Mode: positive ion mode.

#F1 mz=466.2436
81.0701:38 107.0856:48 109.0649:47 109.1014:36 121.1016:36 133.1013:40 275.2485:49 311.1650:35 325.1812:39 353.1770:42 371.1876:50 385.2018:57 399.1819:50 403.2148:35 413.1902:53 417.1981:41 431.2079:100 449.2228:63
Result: Ion C24H36NO8+, likely [M+NH4]+ of C24H32O8; structure open. It comes off at 483 s.
Fragment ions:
- 81.0701: C6H9+
- 107.0856: C8H11+
- 109.0649: C7H9O+
- 109.1014: C8H13+
- 121.1016: C9H13+
- 133.1013: C10H13+
- 385.2018: C23H29O5+ (CH7NO3 lost)
- 431.2079: C24H31O7+ (H2O + NH3 lost)

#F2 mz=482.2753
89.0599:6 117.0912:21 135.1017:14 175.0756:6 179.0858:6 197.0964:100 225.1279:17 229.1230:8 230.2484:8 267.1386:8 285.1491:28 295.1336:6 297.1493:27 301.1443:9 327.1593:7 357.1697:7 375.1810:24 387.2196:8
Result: Ion C25H40NO8+, likely [M+NH4]+ of C25H36O8; structure open. It comes off at 552 s.
Fragment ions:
- 89.0599: C4H9O2+
- 117.0912: C6H13O2+
- 135.1017: C6H15O3+
- 175.0756: C11H11O2+
- 179.0858: C14H11+
- 197.0964: C14H13O+
- 225.1279: C16H17O+
- 229.1230: C15H17O2+
- 230.2484: C14H32NO+

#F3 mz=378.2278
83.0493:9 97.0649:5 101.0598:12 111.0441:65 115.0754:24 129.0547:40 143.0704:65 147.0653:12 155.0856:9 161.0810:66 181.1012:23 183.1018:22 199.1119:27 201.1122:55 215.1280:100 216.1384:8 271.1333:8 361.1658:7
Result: The ion is C21H32NO5+. It comes off at 491 s.
Fragment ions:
- 83.0493: C5H7O+
- 97.0649: C6H9O+
- 101.0598: C5H9O2+
- 111.0441: C6H7O2+
- 115.0754: C6H11O2+
- 129.0547: C6H9O3+
- 143.0704: C7H11O3+
- 147.0653: C6H11O4+
- 155.0856: C12H11+
- 161.0810: C7H13O4+
- 181.1012: C14H13+ (C7H19NO5 lost)
- 183.1018: C10H15O3+ (C11H17NO2 lost)
- 199.1119: C14H15O+ (C7H17NO4 lost)
- 201.1122: C10H17O4+ (C11H15NO lost)
- 215.1280: C11H19O4+ (C10H13NO lost)
- 216.1384: C14H18NO+ (C7H14O4 lost)

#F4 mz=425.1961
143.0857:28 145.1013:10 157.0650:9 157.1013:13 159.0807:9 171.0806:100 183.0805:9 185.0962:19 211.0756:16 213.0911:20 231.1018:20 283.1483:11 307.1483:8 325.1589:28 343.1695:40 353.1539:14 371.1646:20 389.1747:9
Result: The ion is C25H29O6+. It comes off at 548 s.
Fragment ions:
- 143.0857: C11H11+
- 145.1013: C11H13+
- 157.0650: C11H9O+
- 157.1013: C12H13+
- 159.0807: C11H11O+
- 171.0806: C12H11O+
- 183.0805: C13H11O+
- 185.0962: C13H13O+
- 211.0756: C14H11O2+
- 213.0911: C14H13O2+
- 231.1018: C14H15O3+ (C11H14O3 lost)
- 283.1483: C22H19+ (C3H10O6 lost)
- 307.1483: C24H19+ (CH10O6 lost)
- 325.1589: C24H21O+ (CH8O5 lost)
- 343.1695: C24H23O2+ (CH6O4 lost)
- 353.1539: C25H21O2+ (H8O4 lost)
- 371.1646: C25H23O3+ (3 H2O lost)
- 389.1747: C25H25O4+ (2 H2O lost)

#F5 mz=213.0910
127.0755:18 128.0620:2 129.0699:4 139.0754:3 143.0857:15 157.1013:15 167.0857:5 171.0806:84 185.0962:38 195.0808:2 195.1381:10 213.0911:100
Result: The ion is C14H13O2+. It comes off at 536 s.
Fragment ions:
- 129.0699: C10H9+ (C4H4O2 lost)
- 143.0857: C11H11+ (C3H2O2 lost)
- 157.1013: C12H13+ (C2O2 lost)
- 167.0857: C13H11+ (CH2O2 lost)
- 171.0806: C12H11O+ (C2H2O lost)
- 185.0962: C13H13O+ (CO lost)
- 213.0911: C14H13O2+ precursor

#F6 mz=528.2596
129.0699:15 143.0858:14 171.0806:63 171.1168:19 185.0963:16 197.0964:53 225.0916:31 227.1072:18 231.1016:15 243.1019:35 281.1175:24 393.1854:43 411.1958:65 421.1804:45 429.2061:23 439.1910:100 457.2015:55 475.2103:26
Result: Ion C29H38NO8+, likely [M+NH4]+ of C29H34O8; structure open. It comes off at 517 s.
Fragment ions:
- 129.0699: C10H9+
- 143.0858: C11H11+
- 171.0806: C12H11O+
- 171.1168: C13H15+
- 185.0963: C13H13O+
- 197.0964: C14H13O+
- 225.0916: C15H13O2+
- 227.1072: C15H15O2+
- 231.1016: C14H15O3+
- 243.1019: C15H15O3+
- 281.1175: C18H17O3+
- 393.1854: C28H25O2+ (CH13NO6 lost)
- 411.1958: C28H27O3+ (CH11NO5 lost)
- 429.2061: C28H29O4+ (CH9NO4 lost)
- 439.1910: C29H27O4+ (H11NO4 lost)
- 457.2015: C29H29O5+ (H9NO3 lost)

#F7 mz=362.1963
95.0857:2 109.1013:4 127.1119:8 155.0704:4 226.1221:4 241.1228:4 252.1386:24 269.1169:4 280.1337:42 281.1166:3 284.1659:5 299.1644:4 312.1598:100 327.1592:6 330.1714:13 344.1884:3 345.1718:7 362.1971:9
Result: The ion is C20H28NO5+. It comes off at 500 s.
Fragment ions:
- 109.1013: C8H13+
- 127.1119: C8H15O+
- 155.0704: C8H11O3+
- 226.1221: C15H16NO+ (C5H12O4 lost)
- 241.1228: C16H17O2+ (C4H11NO3 lost)
- 252.1386: C17H18NO+ (C3H10O4 lost)
- 280.1337: C18H18NO2+ (C2H10O3 lost)
- 312.1598: C19H22NO3+ (CH6O2 lost)
- 327.1592: C20H23O4+ (H2O + NH3 lost)
- 330.1714: C19H24NO4+ (CH4O lost)
- 362.1971: C20H28NO5+ precursor

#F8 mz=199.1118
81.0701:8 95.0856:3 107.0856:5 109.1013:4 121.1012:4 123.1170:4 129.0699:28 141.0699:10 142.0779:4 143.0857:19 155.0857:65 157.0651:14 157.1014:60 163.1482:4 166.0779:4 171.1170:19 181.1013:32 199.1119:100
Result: The ion is C14H15O+. It comes off at 529 s.
Fragment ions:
- 81.0701: C6H9+ (C8H6O lost)
- 95.0856: C7H11+ (C7H4O lost)
- 107.0856: C8H11+ (C6H4O lost)
- 129.0699: C10H9+ (C4H6O lost)
- 141.0699: C11H9+ (C3H6O lost)
- 143.0857: C11H11+ (C3H4O lost)
- 155.0857: C12H11+ (C2H4O lost)
- 157.0651: C11H9O+ (C3H6 lost)
- 157.1014: C12H13+ (C2H2O lost)
- 171.1170: C13H15+ (CO lost)
- 181.1013: C14H13+ (H2O lost)
- 199.1119: C14H15O+ precursor

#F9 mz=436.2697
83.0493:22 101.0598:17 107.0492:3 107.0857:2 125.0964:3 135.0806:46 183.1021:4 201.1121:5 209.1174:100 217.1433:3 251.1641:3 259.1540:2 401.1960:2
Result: Ion C24H38NO6+, likely [M+NH4]+ of C24H34O6; structure open. Class: Benzene and substituted derivatives. It comes off at 543 s.
Fragment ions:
- 83.0493: C5H7O+
- 101.0598: C5H9O2+
- 135.0806: C9H11O+
- 201.1121: C10H17O4+
- 209.1174: C12H17O3+
Chance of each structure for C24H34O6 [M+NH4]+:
- CC(C)OCC(O)COc1ccc(C(C)(C)c2ccc(OCC(O)CO)cc2)cc1, p=47%
- other, p=53%

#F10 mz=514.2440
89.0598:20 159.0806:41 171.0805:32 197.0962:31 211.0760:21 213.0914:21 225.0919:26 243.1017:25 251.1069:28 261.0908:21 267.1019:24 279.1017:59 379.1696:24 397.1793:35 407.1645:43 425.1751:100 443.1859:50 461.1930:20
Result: Ion C28H36NO8+, likely [M+NH4]+ of C28H32O8; structure open. It comes off at 511 s.
Fragment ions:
- 159.0806: C11H11O+
- 171.0805: C12H11O+
- 197.0962: C14H13O+
- 211.0760: C14H11O2+
- 213.0914: C14H13O2+
- 225.0919: C15H13O2+
- 243.1017: C15H15O3+
- 251.1069: C17H15O2+
- 261.0908: C18H13O2+
- 267.1019: C17H15O3+
- 279.1017: C18H15O3+
- 379.1696: C27H23O2+ (CH13NO6 lost)
- 397.1793: C27H25O3+ (CH11NO5 lost)
- 425.1751: C28H25O4+ (H11NO4 lost)
- 443.1859: C28H27O5+ (H9NO3 lost)

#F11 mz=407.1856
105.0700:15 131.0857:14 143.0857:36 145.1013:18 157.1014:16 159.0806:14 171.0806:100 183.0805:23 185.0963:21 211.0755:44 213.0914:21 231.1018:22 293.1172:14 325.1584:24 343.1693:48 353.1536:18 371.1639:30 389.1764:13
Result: The ion is C25H27O5+. It comes off at 548 s.
Fragment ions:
- 105.0700: C8H9+
- 131.0857: C10H11+
- 143.0857: C11H11+
- 145.1013: C11H13+
- 157.1014: C12H13+
- 159.0806: C11H11O+
- 171.0806: C12H11O+
- 183.0805: C13H11O+
- 185.0963: C13H13O+
- 211.0755: C14H11O2+ (C11H16O3 lost)
- 213.0914: C14H13O2+ (C11H14O3 lost)
- 231.1018: C14H15O3+ (C11H12O2 lost)
- 293.1172: C19H17O3+ (C6H10O2 lost)
- 325.1584: C24H21O+ (CH6O4 lost)
- 343.1693: C24H23O2+ (CH2O2 + H2O lost)
- 353.1536: C25H21O2+ (3 H2O lost)
- 371.1639: C25H23O3+ (2 H2O lost)

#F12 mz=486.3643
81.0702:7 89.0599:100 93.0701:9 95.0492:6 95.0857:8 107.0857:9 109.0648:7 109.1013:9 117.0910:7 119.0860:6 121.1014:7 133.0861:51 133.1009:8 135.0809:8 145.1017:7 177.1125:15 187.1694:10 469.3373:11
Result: Ion C23H52NO9+, likely [M+NH4]+ of C23H48O9; structure open. Class: Organooxygen compounds. It comes off at 553 s.
Fragment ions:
- 81.0702: C6H9+
- 89.0599: C4H9O2+
- 93.0701: C7H9+
- 95.0492: C6H7O+
- 95.0857: C7H11+
- 107.0857: C8H11+
- 109.0648: C7H9O+
- 109.1013: C8H13+
- 117.0910: C6H13O2+
- 119.0860: C9H11+
- 121.1014: C9H13+
- 133.0861: C6H13O3+
- 133.1009: C10H13+
- 135.0809: C9H11O+
- 145.1017: C11H13+
- 177.1125: C8H17O4+
- 187.1694: C11H23O2+
- 469.3373: C23H49O9+ (NH3 lost)
Chance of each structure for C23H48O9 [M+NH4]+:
- CCCCCCCOCCOCCOCCOCCOCCOCCOCCOCCO, p=26%
- CCC(C)CCCOCCOCCOCCOCCOCCOCCOCCOCCO, p=4%
- other, p=70%

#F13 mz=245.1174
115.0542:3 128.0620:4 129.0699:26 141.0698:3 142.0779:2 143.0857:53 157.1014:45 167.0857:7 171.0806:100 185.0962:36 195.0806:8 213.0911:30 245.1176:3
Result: The ion is C15H17O3+. It comes off at 519 s.
Fragment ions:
- 129.0699: C10H9+ (C5H8O3 lost)
- 143.0857: C11H11+ (C4H6O3 lost)
- 157.1014: C12H13+ (C3H4O3 lost)
- 167.0857: C13H11+ (C2H6O3 lost)
- 171.0806: C12H11O+ (C3H6O2 lost)
- 185.0962: C13H13O+ (C2H4O2 lost)
- 195.0806: C14H11O+ (CH6O2 lost)
- 213.0911: C14H13O2+ (CH4O lost)
- 245.1176: C15H17O3+ precursor

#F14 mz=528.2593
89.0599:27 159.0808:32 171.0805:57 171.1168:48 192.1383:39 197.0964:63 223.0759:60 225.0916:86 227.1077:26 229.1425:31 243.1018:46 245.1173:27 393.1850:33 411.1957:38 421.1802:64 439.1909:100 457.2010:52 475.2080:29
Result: The ion is C29H38NO8+. It comes off at 482 s.
Fragment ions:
- 159.0808: C11H11O+
- 171.0805: C12H11O+
- 171.1168: C13H15+
- 192.1383: C12H18NO+
- 197.0964: C14H13O+
- 223.0759: C15H11O2+
- 225.0916: C15H13O2+
- 227.1077: C15H15O2+
- 243.1018: C15H15O3+
- 245.1173: C15H17O3+
- 393.1850: C28H25O2+ (CH13NO6 lost)
- 411.1957: C28H27O3+ (CH11NO5 lost)
- 439.1909: C29H27O4+ (H11NO4 lost)
- 457.2010: C29H29O5+ (H9NO3 lost)

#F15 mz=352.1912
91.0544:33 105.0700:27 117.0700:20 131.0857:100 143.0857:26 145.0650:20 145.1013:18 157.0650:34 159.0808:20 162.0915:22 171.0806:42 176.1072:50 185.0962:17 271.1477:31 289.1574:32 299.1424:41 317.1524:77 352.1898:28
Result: The ion is C22H26NO3+. It comes off at 549 s.
Fragment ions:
- 91.0544: C7H7+
- 105.0700: C8H9+
- 117.0700: C9H9+
- 131.0857: C10H11+
- 143.0857: C11H11+
- 145.0650: C10H9O+
- 145.1013: C11H13+
- 157.0650: C11H9O+ (C11H17NO2 lost)
- 159.0808: C11H11O+ (C11H15NO2 lost)
- 162.0915: C10H12NO+ (C12H14O2 lost)
- 171.0806: C12H11O+ (C10H15NO2 lost)
- 176.1072: C11H14NO+ (C11H12O2 lost)
- 185.0962: C13H13O+ (C9H13NO2 lost)
- 271.1477: C21H19+ (CH7NO3 lost)
- 299.1424: C22H19O+ (2 H2O + NH3 lost)
- 352.1898: C22H26NO3+ precursor

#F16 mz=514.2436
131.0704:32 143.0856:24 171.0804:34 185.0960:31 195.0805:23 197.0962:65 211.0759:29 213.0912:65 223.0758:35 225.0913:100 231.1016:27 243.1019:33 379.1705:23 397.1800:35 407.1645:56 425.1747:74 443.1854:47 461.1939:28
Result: The ion is C28H36NO8+. It comes off at 485 s.
Fragment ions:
- 131.0704: C6H11O3+
- 143.0856: C11H11+
- 171.0804: C12H11O+
- 185.0960: C13H13O+
- 195.0805: C14H11O+
- 197.0962: C14H13O+
- 211.0759: C14H11O2+
- 213.0912: C14H13O2+
- 223.0758: C15H11O2+
- 225.0913: C15H13O2+
- 231.1016: C14H15O3+
- 243.1019: C15H15O3+
- 379.1705: C27H23O2+ (CH13NO6 lost)
- 397.1800: C27H25O3+ (CH11NO5 lost)
- 425.1747: C28H25O4+ (H11NO4 lost)
- 443.1854: C28H27O5+ (H9NO3 lost)

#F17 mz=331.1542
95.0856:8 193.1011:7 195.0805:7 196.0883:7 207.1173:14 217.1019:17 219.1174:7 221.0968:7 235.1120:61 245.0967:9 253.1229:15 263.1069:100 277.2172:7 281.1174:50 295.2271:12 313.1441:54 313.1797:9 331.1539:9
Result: The ion is C19H23O5+. It comes off at 495 s.
Fragment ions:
- 95.0856: C7H11+
- 193.1011: C15H13+ (C4H10O5 lost)
- 195.0805: C14H11O+ (C5H12O4 lost)
- 207.1173: C16H15+ (C3H8O5 lost)
- 217.1019: C17H13+ (C2H10O5 lost)
- 219.1174: C17H15+ (C2H8O5 lost)
- 221.0968: C16H13O+ (C3H10O4 lost)
- 235.1120: C17H15O+ (C2H8O4 lost)
- 245.0967: C18H13O+ (CH10O4 lost)
- 253.1229: C17H17O2+ (C2H6O3 lost)
- 263.1069: C18H15O2+ (CH8O3 lost)
- 281.1174: C18H17O3+ (CH6O2 lost)
- 313.1441: C19H21O4+ (H2O lost)
- 331.1539: C19H23O5+ precursor

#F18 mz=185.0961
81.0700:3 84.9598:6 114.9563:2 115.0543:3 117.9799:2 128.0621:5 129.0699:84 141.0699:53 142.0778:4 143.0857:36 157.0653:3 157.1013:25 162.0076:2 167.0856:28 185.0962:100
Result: The ion is C13H13O+. It comes off at 493 s.
Fragment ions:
- 129.0699: C10H9+ (C3H4O lost)
- 141.0699: C11H9+ (C2H4O lost)
- 143.0857: C11H11+ (C2H2O lost)
- 157.1013: C12H13+ (CO lost)
- 167.0856: C13H11+ (H2O lost)
- 185.0962: C13H13O+ precursor

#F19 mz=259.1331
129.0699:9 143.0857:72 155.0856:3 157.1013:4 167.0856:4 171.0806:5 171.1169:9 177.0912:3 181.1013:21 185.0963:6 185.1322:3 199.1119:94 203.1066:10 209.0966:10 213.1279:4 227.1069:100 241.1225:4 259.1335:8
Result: The ion is C16H19O3+. It comes off at 512 s.
Fragment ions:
- 129.0699: C10H9+ (C6H10O3 lost)
- 143.0857: C11H11+ (C5H8O3 lost)
- 157.1013: C12H13+ (C4H6O3 lost)
- 167.0856: C13H11+ (C3H8O3 lost)
- 171.0806: C12H11O+ (C4H8O2 lost)
- 171.1169: C13H15+ (C3H4O3 lost)
- 181.1013: C14H13+ (C2H6O3 lost)
- 185.0963: C13H13O+ (C3H6O2 lost)
- 199.1119: C14H15O+ (C2H4O2 lost)
- 203.1066: C13H15O2+ (C3H4O lost)
- 209.0966: C15H13O+ (CH6O2 lost)
- 227.1069: C15H15O2+ (CH4O lost)
- 241.1225: C16H17O2+ (H2O lost)
- 259.1335: C16H19O3+ precursor

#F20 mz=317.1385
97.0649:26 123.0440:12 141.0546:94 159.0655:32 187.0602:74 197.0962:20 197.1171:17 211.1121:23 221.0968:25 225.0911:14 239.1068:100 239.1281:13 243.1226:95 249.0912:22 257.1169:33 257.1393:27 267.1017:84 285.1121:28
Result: The ion is C18H21O5+. It comes off at 474 s.
Fragment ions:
- 97.0649: C6H9O+
- 123.0440: C7H7O2+ (C11H14O3 lost)
- 141.0546: C7H9O3+ (C11H12O2 lost)
- 159.0655: C7H11O4+ (C11H10O lost)
- 187.0602: C8H11O5+ (C10H10 lost)
- 197.0962: C14H13O+ (C4H8O4 lost)
- 197.1171: C11H17O3+ (C7H4O2 lost)
- 211.1121: C15H15O+ (C3H6O4 lost)
- 221.0968: C16H13O+ (C2H8O4 lost)
- 225.0911: C15H13O2+ (C3H8O3 lost)
- 239.1068: C16H15O2+ (C2H6O3 lost)
- 249.0912: C17H13O2+ (CH8O3 lost)
- 257.1169: C16H17O3+ (C2H4O2 lost)
- 267.1017: C17H15O3+ (CH6O2 lost)
- 285.1121: C17H17O4+ (CH4O lost)

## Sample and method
Source given for the study: environmental samples
Mass spectrometer: Q Exactive
Study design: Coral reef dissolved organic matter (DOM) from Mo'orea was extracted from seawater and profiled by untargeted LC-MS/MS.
Method: Q Exactive LC-MS/MS, PPL extract
Material: seawater DOM (PPL extract)
Setting: coral reef, Mo'orea
Study: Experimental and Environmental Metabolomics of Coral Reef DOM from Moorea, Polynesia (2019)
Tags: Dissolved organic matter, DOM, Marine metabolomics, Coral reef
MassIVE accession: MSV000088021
